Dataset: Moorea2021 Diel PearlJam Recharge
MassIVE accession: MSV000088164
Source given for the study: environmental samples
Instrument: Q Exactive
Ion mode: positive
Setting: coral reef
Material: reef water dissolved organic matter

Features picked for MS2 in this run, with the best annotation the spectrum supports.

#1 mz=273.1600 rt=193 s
  114.0915 9 [C6H12NO+ loss of C10H9NO]
  128.1071 4 [C7H14NO+ loss of C9H7NO]
  129.1107 6
  226.1104 46 [C14H14N2O+•]
  227.1184 8 [C14H15N2O+ loss of C2H6O]
  228.1792 9
  240.1261 48 [C15H16N2O+•]
  255.1496 97 [C16H19N2O+ loss of H2O]
  256.1740 11
  273.1602 100 [C16H21N2O2+ precursor]
Likely formula C16H20N2O2 ([M+H]+, ion C16H21N2O2+). (p = 0.94)

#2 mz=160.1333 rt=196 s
  79.0545 17 [C6H7+ loss of C2H11NO2]
  81.0701 9 [C6H9+ loss of C2H9NO2]
  83.0857 42 [C6H11+ loss of C2H7NO2]
  86.0602 7 [C4H8NO+ loss of C4H10O]
  97.1013 100 [C7H13+ loss of CH5NO2]
  100.1122 7 [C6H14N+ loss of C2H4O2]
  107.0857 30 [C8H11+ loss of 2 H2O + NH3]
  125.0962 70 [C8H13O+ loss of H2O + NH3]
  142.1228 19 [C8H16NO+ loss of H2O]
  143.1068 8 [C8H15O2+ loss of NH3]
Composition C8H18NO2+; not identified further. (p = 1.00)

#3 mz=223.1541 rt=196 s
  89.0599 100 [C4H9O2+ loss of C6H14O3]
  103.0754 13 [C5H11O2+ loss of C5H12O3]
  107.0704 29 [C4H11O3+ loss of C6H12O2]
  117.0912 14 [C6H13O2+ loss of C4H10O3]
  147.1017 6 [C7H15O3+ loss of C3H8O2]
  149.0236 15
  165.1122 7 [C7H17O4+ loss of C3H6O]
  195.1494 17
  205.0998 5
  205.1348 5
Likely formula C10H22O5 ([M+H]+, ion C10H23O5+). Class: Organooxygen compounds. (p = 0.97).
Candidates for C10H22O5 [M+H]+, with the chance of each: CC(O)COC(C)COCCOCCO (in silico) 16%; 2-[2-[2-(2-hydroxyethoxy)ethoxy]propoxy]propan-1-ol, CC(CO)OCC(C)OCCOCCO 8%; CC(CO)OC(C)COCCOCCO (in silico) 3%; something else 73%

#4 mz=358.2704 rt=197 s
  100.1122 34 [C6H14N+]
  114.0915 37 [C6H12NO+]
  209.1651 12 [C12H21N2O+ loss of C6H15NO3]
  227.1760 6 [C12H23N2O2+ loss of C6H13NO2]
  305.1025 2
  322.2498 3 [C18H32N3O2+ loss of 2 H2O]
  323.1138 5
  340.2592 5 [C18H34N3O3+ loss of H2O]
  341.1251 4
  358.2705 100 [C18H36N3O4+ precursor]
Likely formula C18H35N3O4 ([M+H]+, ion C18H36N3O4+). (p = 0.96).
Candidates for C18H35N3O4 [M+H]+, with the chance of each: 6-[6-(6-aminohexanoylamino)hexanoylamino]hexanoic acid, NCCCCCC(=O)NCCCCCC(=O)NCCCCCC(=O)O 6%; NCCCCCCNC(=O)CCCCC(=O)NCCCCCC(=O)O (in silico) 5%; something else 89%

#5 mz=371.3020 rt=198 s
  83.0858 8 [C6H11+]
  100.1122 31 [C6H14N+]
  114.0915 21 [C6H12NO+]
  128.1073 16 [C7H14NO+]
  209.1649 13 [C12H21N2O+ loss of C7H18N2O2]
  227.1759 32 [C12H23N2O2+ loss of C7H16N2O]
  255.1711 8 [C13H23N2O3+ loss of C6H16N2]
  354.1177 5
  354.2392 5
  371.3026 100 [C19H39N4O3+ precursor]
Likely formula C19H38N4O3 ([M+H]+, ion C19H39N4O3+). (p = 0.94)

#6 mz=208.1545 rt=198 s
  75.0444 11 [C3H7O2+ loss of C6H15NO2]
  84.9599 7
  97.0649 27 [C6H9O+ loss of C3H13NO3]
  115.0755 100 [C6H11O2+ loss of C3H11NO2]
  117.0912 13 [C6H13O2+ loss of C3H9NO2]
  133.0859 4 [C6H13O3+ loss of C3H9NO]
  173.1178 5 [C9H17O3+ loss of H2O + NH3]
  180.1025 4
  190.1225 6
  191.1281 11 [C9H19O4+ loss of NH3]
Likely formula C9H18O4 ([M+NH4]+, ion C9H22NO4+). (p = 0.96)

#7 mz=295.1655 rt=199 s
  161.0964 7 [C11H13O+ loss of C4H10N2O3]
  206.1176 5 [C12H16NO2+ loss of C3H7NO2]
  249.1242 7 [C13H17N2O3+ loss of C2H6O]
  250.1060 5
  250.1444 83 [C14H20NO3+ loss of CH3NO]
  277.1199 22
  277.1550 28 [C15H21N2O3+ loss of H2O]
  278.1035 9
  278.1394 26 [C15H20NO4+ loss of NH3]
  295.1663 100 [C15H23N2O4+ precursor]
Composition C15H23N2O4+; not identified further. (p = 0.99)

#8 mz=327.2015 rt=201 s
  87.0442 3
  89.0599 100 [C4H9O2+]
  98.9843 4
  133.0860 60 [C6H13O3+ loss of C8H18O5]
  177.1123 11 [C8H17O4+ loss of C6H14O4]
  239.1491 2
  283.1752 2
  292.1479 2
  310.1278 3
  327.2015 10 [C14H31O8+ precursor]
Composition C14H31O8+; not identified further. (p = 1.00)

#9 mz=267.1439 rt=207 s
  87.0441 4
  89.0598 26 [C4H9O2+ loss of C7H14O5]
  117.0547 100 [C5H9O3+ loss of C6H14O4]
  133.0861 14 [C6H13O3+ loss of C5H10O4]
  161.0809 3
  179.1188 4
  205.1701 4
  249.1258 4
  249.1589 4
  250.1087 3
Likely formula C11H22O7 ([M+H]+, ion C11H23O7+). Class: Carboxylic acids and derivatives. (p = 1.00).
Candidates for C11H22O7 [M+H]+, with the chance of each: COC(=O)COCCOCCOCCOCCO 22%; something else 78%

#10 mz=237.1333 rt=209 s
  87.0442 43 [C4H7O2+ loss of C6H14O4]
  89.0599 14 [C4H9O2+ loss of C6H12O4]
  99.0441 100 [C5H7O2+ loss of C5H14O4]
  117.0548 7 [C5H9O3+ loss of C5H12O3]
  131.0702 5 [C6H11O3+ loss of C4H10O3]
  133.0857 5 [C6H13O3+ loss of C4H8O3]
  152.0707 6
  205.1068 8 [C9H17O5+ loss of CH4O]
  219.1500 17
  220.0972 6
Likely formula C10H20O6 ([M+H]+, ion C10H21O6+). (p = 0.94).
Candidates for C10H20O6 [M+H]+, with the chance of each: methyl 3-[2-[2-(2-hydroxyethoxy)ethoxy]ethoxy]propanoate, COC(=O)CCOCCOCCOCCO 7%; COCCOC(=O)CCOCCOCCO (in silico) 4%; something else 89%

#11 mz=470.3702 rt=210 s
  100.1121 24 [C6H14N+]
  128.0707 3 [C6H10NO2+]
  182.1540 4 [C11H20NO+]
  209.1649 17 [C12H21N2O+]
  210.1490 18 [C12H20NO2+]
  227.1757 5 [C12H23N2O2+]
  244.2022 6 [C12H26N3O2+]
  343.3068 5 [C18H39N4O2+ loss of C6H9NO2]
  453.3438 8 [C24H45N4O4+ loss of NH3]
  470.3704 100 [C24H48N5O4+ precursor]
Likely formula C24H47N5O4 ([M+H]+, ion C24H48N5O4+). (p = 0.98)

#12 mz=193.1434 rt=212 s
  75.0444 3
  81.0701 3
  99.0805 7 [C6H11O+ loss of C3H10O3]
  115.0755 3
  117.0911 100 [C6H13O2+ loss of C3H8O2]
  119.0492 7
  120.0526 13
  175.1333 3
  176.0707 4
  193.1424 20 [C9H21O4+ precursor]
Composition C9H21O4+; not identified further. (p = 0.99)

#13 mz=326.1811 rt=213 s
  101.0598 16 [C5H9O2+]
  111.0442 50 [C6H7O2+]
  129.0547 29 [C6H9O3+ loss of C7H19NO5]
  147.0651 10 [C6H11O4+ loss of C7H17NO4]
  155.0704 32 [C8H11O3+ loss of C5H17NO5]
  173.0811 43 [C8H13O4+ loss of C5H15NO4]
  203.0915 31
  217.1072 60 [C10H17O5+ loss of C3H11NO3]
  291.1442 100 [C13H23O7+ loss of H2O + NH3]
  309.1443 12
Likely formula C13H24O8 ([M+NH4]+, ion C13H28NO8+). (p = 1.00).
Candidates for C13H24O8 [M+NH4]+, with the chance of each: O=C(CCCCC(=O)OCC(O)CO)OCCOCCO 10%; something else 90%

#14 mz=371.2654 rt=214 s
  100.1122 13 [C6H14N+]
  128.0707 18 [C6H10NO2+]
  182.1541 22 [C11H20NO+ loss of C7H15N3O3]
  209.1651 10 [C12H21N2O+ loss of C6H14N2O3]
  210.1491 100 [C12H20NO2+ loss of C6H15N3O2]
  227.1758 25 [C12H23N2O2+ loss of C6H12N2O2]
  244.2024 18 [C12H26N3O2+ loss of C6H9NO2]
  337.2125 32
  354.2392 41 [C18H32N3O4+ loss of NH3]
  371.2661 29 [C18H35N4O4+ precursor]
Composition C18H35N4O4+; not identified further. (p = 1.00)

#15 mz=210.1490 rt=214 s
  81.0337 2 [C5H5O+ loss of C7H15NO]
  99.0805 2 [C6H11O+ loss of C6H9NO]
  117.0911 37 [C6H13O2+ loss of C6H7N]
  124.1122 2 [C8H14N+ loss of C4H6O2]
  150.1279 3 [C10H16N+ loss of C2H4O2]
  164.1437 1
  175.1330 3
  192.1384 7 [C12H18NO+ loss of H2O]
  193.1436 22
  210.1490 100 [C12H20NO2+ precursor]
Composition C12H20NO2+; not identified further. (p = 0.99)

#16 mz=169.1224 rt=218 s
  81.0701 5 [C6H9+ loss of C4H8O2]
  93.0700 6 [C7H9+ loss of C3H8O2]
  105.0700 4 [C8H9+ loss of C2H8O2]
  107.0857 100 [C8H11+ loss of C2H6O2]
  109.0649 10 [C7H9O+ loss of C3H8O]
  109.1013 8 [C8H13+ loss of C2H4O2]
  123.0806 4 [C8H11O+ loss of C2H6O]
  123.1170 5 [C9H15+ loss of CH2O2]
  151.1120 31 [C10H15O+ loss of H2O]
  169.1222 6 [C10H17O2+ precursor]
Composition C10H17O2+; not identified further. (p = 1.00)

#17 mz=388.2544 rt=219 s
  87.0442 4 [C4H7O2+]
  89.0598 100 [C4H9O2+]
  131.0705 2
  133.0860 72 [C6H13O3+]
  177.1123 20 [C8H17O4+]
  221.1387 4
  239.1495 2
  283.1754 4
  327.2017 4
  371.2280 32 [C16H35O9+ loss of NH3]
C16H34O9, seen as [M+NH4]+; assigned to Octaethylene glycol, OCCOCCOCCOCCOCCOCCOCCOCCO. (p = 0.91).
Candidates for C16H34O9 [M+NH4]+, with the chance of each: Octaethylene glycol, OCCOCCOCCOCCOCCOCCOCCOCCO 91%; something else 9%

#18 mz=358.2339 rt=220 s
  100.1121 10 [C6H14N+]
  114.0551 43 [C5H8NO2+]
  196.1334 100 [C11H18NO2+ loss of C6H14N2O3]
  210.1491 26 [C12H20NO2+ loss of C5H12N2O3]
  213.1600 13 [C11H21N2O2+ loss of C6H11NO3]
  231.1706 10 [C11H23N2O3+ loss of C6H9NO2]
  323.1969 62 [C17H27N2O4+ loss of H2O + NH3]
  340.2235 17 [C17H30N3O4+ loss of H2O]
  341.2074 17 [C17H29N2O5+ loss of NH3]
  358.2350 16 [C17H32N3O5+ precursor]
Likely formula C17H31N3O5 ([M+H]+, ion C17H32N3O5+). (p = 0.95)

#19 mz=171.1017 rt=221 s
  81.0702 9 [C6H9+ loss of C3H6O3]
  93.0700 33 [C7H9+ loss of C2H6O3]
  95.0492 5 [C6H7O+ loss of C3H8O2]
  100.1122 16
  107.0856 53 [C8H11+ loss of CH2O2 + H2O]
  111.0805 21 [C7H11O+ loss of C2H4O2]
  125.0962 50 [C8H13O+ loss of CH2O2]
  135.0805 24 [C9H11O+ loss of 2 H2O]
  153.0912 100 [C9H13O2+ loss of H2O]
  171.1018 9 [C9H15O3+ precursor]
Likely formula C9H14O3 ([M+H]+, ion C9H15O3+). (p = 0.94).
Candidates for C9H14O3 [M+H]+, with the chance of each: 5-(4-oxopentyl)oxolan-2-one, CC(=O)CCCC1CCC(=O)O1 29%; 6-(3-oxobutyl)oxan-2-one, CC(=O)CCC1CCCC(=O)O1 8%; something else 63%

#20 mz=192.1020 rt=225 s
  91.0542 1
  100.0758 4 [C5H10NO+ loss of C6H4O]
  109.0649 2
  119.0492 63 [C8H7O+ loss of C3H7NO]
  150.0915 2
  174.0913 1
  192.1021 100 [C11H14NO2+ precursor]
Composition C11H14NO2+; not identified further. (p = 1.00)

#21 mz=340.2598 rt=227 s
  96.0809 18 [C6H10N+]
  113.1074 9 [C6H13N2+]
  114.0915 19 [C6H12NO+]
  209.1651 48 [C12H21N2O+ loss of C6H13NO2]
  226.1917 5 [C12H24N3O+ loss of C6H10O2]
  227.1757 22 [C12H23N2O2+ loss of C6H11NO]
  228.1597 2
  322.1294 2
  322.2493 100 [C18H32N3O2+ loss of H2O]
  340.2598 88 [C18H34N3O3+ precursor]
Composition C18H34N3O3+; not identified further. Class: Lactams. (p = 0.99)

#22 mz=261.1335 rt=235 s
  83.0492 10 [C5H7O+ loss of C7H14O5]
  111.0441 14 [C6H7O2+ loss of C6H14O4]
  113.0598 8 [C6H9O2+ loss of C6H12O4]
  114.0915 12
  115.0950 12
  127.0754 8 [C7H11O2+ loss of C5H10O4]
  129.0548 7 [C6H9O3+ loss of C6H12O3]
  139.0309 7
  155.0704 100 [C8H11O3+ loss of C4H10O3]
  173.0810 26 [C8H13O4+ loss of C4H8O2]
Composition C12H21O6+; not identified further. (p = 0.99)

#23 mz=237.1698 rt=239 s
  103.0755 79 [C5H11O2+ loss of C6H14O3]
  117.0912 100 [C6H13O2+ loss of C5H12O3]
  121.0859 12 [C5H13O3+ loss of C6H12O2]
  161.1175 8 [C8H17O3+ loss of C3H8O2]
  175.1330 10 [C9H19O3+ loss of C2H6O2]
  179.1291 9
  191.1074 8
  192.0965 37
  220.0917 60
  237.1676 35 [C11H25O5+ precursor]
Likely formula C11H24O5 ([M+H]+, ion C11H25O5+). (p = 0.96)

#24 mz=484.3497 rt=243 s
  114.0915 100 [C6H12NO+]
  182.1541 20 [C11H20NO+]
  210.1490 85 [C12H20NO2+]
  241.1548 24 [C12H21N2O3+]
  337.2110 22 [C16H27N5O3+•]
  357.2869 20 [C18H37N4O3+ loss of C6H9NO2]
  403.1418 20
  449.1479 30
  467.3242 48 [C24H43N4O5+ loss of NH3]
  484.3496 90 [C24H46N5O5+ precursor]
Likely formula C24H45N5O5 ([M+H]+, ion C24H46N5O5+). (p = 0.96)

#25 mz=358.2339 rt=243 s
  100.0394 25 [C4H6NO2+]
  182.1177 100 [C10H16NO2+ loss of C7H16N2O3]
  210.1490 22 [C12H20NO2+ loss of C5H12N2O3]
  214.1440 36 [C11H20NO3+ loss of C6H12N2O2]
  231.1706 17 [C11H23N2O3+ loss of C6H9NO2]
  309.1812 44 [C16H25N2O4+ loss of CH7NO]
  323.1131 16
  326.2078 22 [C16H28N3O4+ loss of CH4O]
  341.2075 28 [C17H29N2O5+ loss of NH3]
  358.2355 19 [C17H32N3O5+ precursor]
Likely formula C17H31N3O5 ([M+H]+, ion C17H32N3O5+). (p = 0.92)

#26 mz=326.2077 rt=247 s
  83.0858 17 [C6H11+]
  89.0599 19
  100.0394 46 [C4H6NO2+]
  115.0755 100 [C6H11O2+]
  133.0861 14
  182.1178 68 [C10H16NO2+ loss of C6H12N2O2]
  199.1443 17 [C10H19N2O2+ loss of C6H9NO2]
  281.1861 20 [C15H25N2O3+ loss of CH3NO]
  309.1811 86 [C16H25N2O4+ loss of NH3]
  326.2075 20 [C16H28N3O4+ precursor]
Composition C16H28N3O4+; not identified further. Class: Carboxylic acids and derivatives. (p = 0.98)

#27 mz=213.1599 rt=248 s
  86.0966 9 [C5H12N+ loss of C6H9NO2]
  100.0757 11 [C5H10NO+ loss of C6H11NO]
  111.0441 14 [C6H7O2+ loss of C5H14N2]
  112.0757 7 [C6H10NO+ loss of C5H11NO]
  128.0706 18 [C6H10NO2+ loss of C5H11N]
  140.0706 6 [C7H10NO2+ loss of C4H11N]
  168.1384 73 [C10H18NO+ loss of CH3NO]
  178.1228 3
  196.1333 100 [C11H18NO2+ loss of NH3]
  213.1599 4 [C11H21N2O2+ precursor]
Composition C11H21N2O2+; not identified further. (p = 1.00)

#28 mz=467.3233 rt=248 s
  96.0809 40 [C6H10N+]
  97.0650 24 [C6H9O+]
  209.1647 10 [C12H21N2O+]
  210.1493 48 [C12H20NO2+]
  227.1756 12 [C12H23N2O2+]
  336.2289 11 [C18H30N3O3+ loss of C6H13NO2]
  337.2137 23 [C18H29N2O4+ loss of C6H14N2O]
  354.2398 46 [C18H32N3O4+ loss of C6H11NO]
  449.3129 100 [C24H41N4O4+ loss of H2O]
  467.3242 23 [C24H43N4O5+ precursor]
Likely formula C24H42N4O5 ([M+H]+, ion C24H43N4O5+). (p = 0.86)

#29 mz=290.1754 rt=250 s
  98.0966 21 [C6H12N+ loss of C11H12O3]
  114.0915 4 [C6H12NO+ loss of C11H12O2]
  117.0700 16 [C9H9+ loss of C8H15NO3]
  126.0915 44 [C7H12NO+ loss of C10H12O2]
  145.0650 16 [C10H9O+ loss of C7H15NO2]
  166.1226 2 [C10H16NO+ loss of C7H8O2]
  177.0913 49 [C11H13O2+ loss of C6H11NO]
  237.1126 2
  255.1236 2
  290.1759 100 [C17H24NO3+ precursor]
Composition C17H24NO3+; not identified further. (p = 0.99)

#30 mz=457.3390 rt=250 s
  86.0966 30 [C5H12N+]
  100.1120 23 [C6H14N+]
  196.1337 31 [C11H18NO2+]
  210.1492 100 [C12H20NO2+]
  214.1441 31 [C11H20NO3+]
  244.2024 32 [C12H26N3O2+]
  330.2754 23 [C17H36N3O3+ loss of C6H9NO2]
  422.3017 25 [C23H40N3O4+ loss of H2O + NH3]
  440.3124 55 [C23H42N3O5+ loss of NH3]
  457.3389 98 [C23H45N4O5+ precursor]
Likely formula C23H44N4O5 ([M+H]+, ion C23H45N4O5+). (p = 0.87)

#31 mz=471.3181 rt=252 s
  100.0758 60 [C5H10NO+]
  100.1122 85 [C6H14N+]
  114.0915 35 [C6H12NO+]
  182.1542 23 [C11H20NO+]
  196.1335 56 [C11H18NO2+]
  209.1651 34 [C12H21N2O+]
  210.1491 100 [C12H20NO2+]
  227.1755 24 [C12H23N2O2+]
  228.1599 28 [C12H22NO3+]
  337.2128 34 [C18H29N2O4+ loss of C5H14N2O2]
Likely formula C23H42N4O6 ([M+H]+, ion C23H43N4O6+). (p = 0.86)

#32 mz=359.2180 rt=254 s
  100.1122 12 [C6H14N+]
  114.0551 43 [C5H8NO2+]
  182.1541 16 [C11H20NO+ loss of C6H11NO5]
  196.1334 100 [C11H18NO2+ loss of C6H13NO4]
  210.1491 33 [C12H20NO2+ loss of C5H11NO4]
  213.1599 11 [C11H21N2O2+ loss of C6H10O4]
  214.1441 9 [C11H20NO3+ loss of C6H11NO3]
  323.1970 60 [C17H27N2O4+ loss of 2 H2O]
  341.2079 29 [C17H29N2O5+ loss of H2O]
  359.2180 9 [C17H31N2O6+ precursor]
Likely formula C17H30N2O6 ([M+H]+, ion C17H31N2O6+). (p = 1.00).
Candidates for C17H30N2O6 [M+H]+, with the chance of each: O=C(O)CCCCC(=O)NCCCCCCNC(=O)CCCC(=O)O (in silico) 13%; something else 87%

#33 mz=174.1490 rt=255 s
  81.0701 41 [C6H9+ loss of C3H11NO2]
  93.0701 38 [C7H9+ loss of C2H11NO2]
  95.0857 21 [C7H11+ loss of C2H9NO2]
  97.0650 26 [C6H9O+ loss of C3H11NO]
  97.1013 48 [C7H13+ loss of C2H7NO2]
  100.0758 15 [C5H10NO+ loss of C4H10O]
  111.1170 19 [C8H15+ loss of CH5NO2]
  121.1013 66 [C9H13+ loss of 2 H2O + NH3]
  139.1119 100 [C9H15O+ loss of H2O + NH3]
  156.1385 22 [C9H18NO+ loss of H2O]
Composition C9H20NO2+; not identified further. (p = 1.00)

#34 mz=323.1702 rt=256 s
  83.0493 4 [C5H7O+]
  89.0598 3
  101.0599 4 [C5H9O2+]
  111.0442 25 [C6H7O2+]
  129.0547 7 [C6H9O3+ loss of C8H18O5]
  155.0704 45 [C8H11O3+ loss of C6H16O5]
  173.0810 52 [C8H13O4+ loss of C6H14O4]
  199.0966 8
  217.1073 100 [C10H17O5+ loss of C4H10O3]
  261.1336 8 [C12H21O6+ loss of C2H6O2]
Composition C14H27O8+; not identified further. Class: Fatty Acyls. (p = 0.98)

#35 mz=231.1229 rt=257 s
  83.0858 100 [C6H11+ loss of C5H8O5]
  111.0806 62 [C7H11O+ loss of C4H8O4]
  157.0863 50 [C8H13O3+ loss of C3H6O2]
  168.1384 20
  175.0968 86 [C8H15O4+ loss of C3H4O]
  196.1057 27
  196.1333 58
  213.1124 61 [C11H17O4+ loss of H2O]
  213.1600 53
  231.1233 60 [C11H19O5+ precursor]
Composition C11H19O5+; not identified further. (p = 0.97).
Candidates for C11H18O5 [M+H]+, with the chance of each: 8-(oxiran-2-ylmethoxy)-8-oxooctanoic acid, O=C(O)CCCCCCC(=O)OCC1CO1 10%; something else 90%

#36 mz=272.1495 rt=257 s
  95.0493 9 [C6H7O+ loss of C7H15NO4]
  111.0442 19 [C6H7O2+ loss of C7H15NO3]
  112.0758 34 [C6H10NO+ loss of C7H12O4]
  130.0864 10 [C6H12NO2+ loss of C7H10O3]
  143.0706 8 [C7H11O3+ loss of C6H11NO2]
  194.1178 10 [C11H16NO2+ loss of C2H6O3]
  212.1282 9 [C11H18NO3+ loss of C2H4O2]
  222.1129 20 [C12H16NO3+ loss of CH6O2]
  240.1234 100 [C12H18NO4+ loss of CH4O]
  272.1503 20 [C13H22NO5+ precursor]
Composition C13H22NO5+; not identified further. (p = 1.00)

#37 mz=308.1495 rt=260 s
  103.0393 6 [C4H7O3+]
  202.1235 5 [C13H16NO+ loss of C3H6O4]
  230.1176 24 [C14H16NO2+ loss of C2H6O3]
  244.0975 4 [C14H14NO3+ loss of C2H8O2]
  258.1131 7 [C15H16NO3+ loss of CH6O2]
  262.1439 12 [C15H20NO3+ loss of CH2O2]
  276.1225 14 [C15H18NO4+ loss of CH4O]
  290.1056 6
  290.1391 93 [C16H20NO4+ loss of H2O]
  308.1503 100 [C16H22NO5+ precursor]
Likely formula C16H21NO5 ([M+H]+, ion C16H22NO5+). (p = 0.94)

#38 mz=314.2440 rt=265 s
  100.1122 76 [C6H14N+]
  170.1542 100 [C10H20NO+ loss of C6H12N2O2]
  187.1807 25 [C10H23N2O+ loss of C6H9NO2]
  210.1490 53 [C12H20NO2+ loss of C4H12N2O]
  228.1597 36 [C12H22NO3+ loss of C4H10N2]
  279.1228 25
  282.0976 26
  297.1337 23
  297.2176 79 [C16H29N2O3+ loss of NH3]
  314.2439 39 [C16H32N3O3+ precursor]
Likely formula C16H31N3O3 ([M+H]+, ion C16H32N3O3+). Class: Fatty Acyls. (p = 0.91)
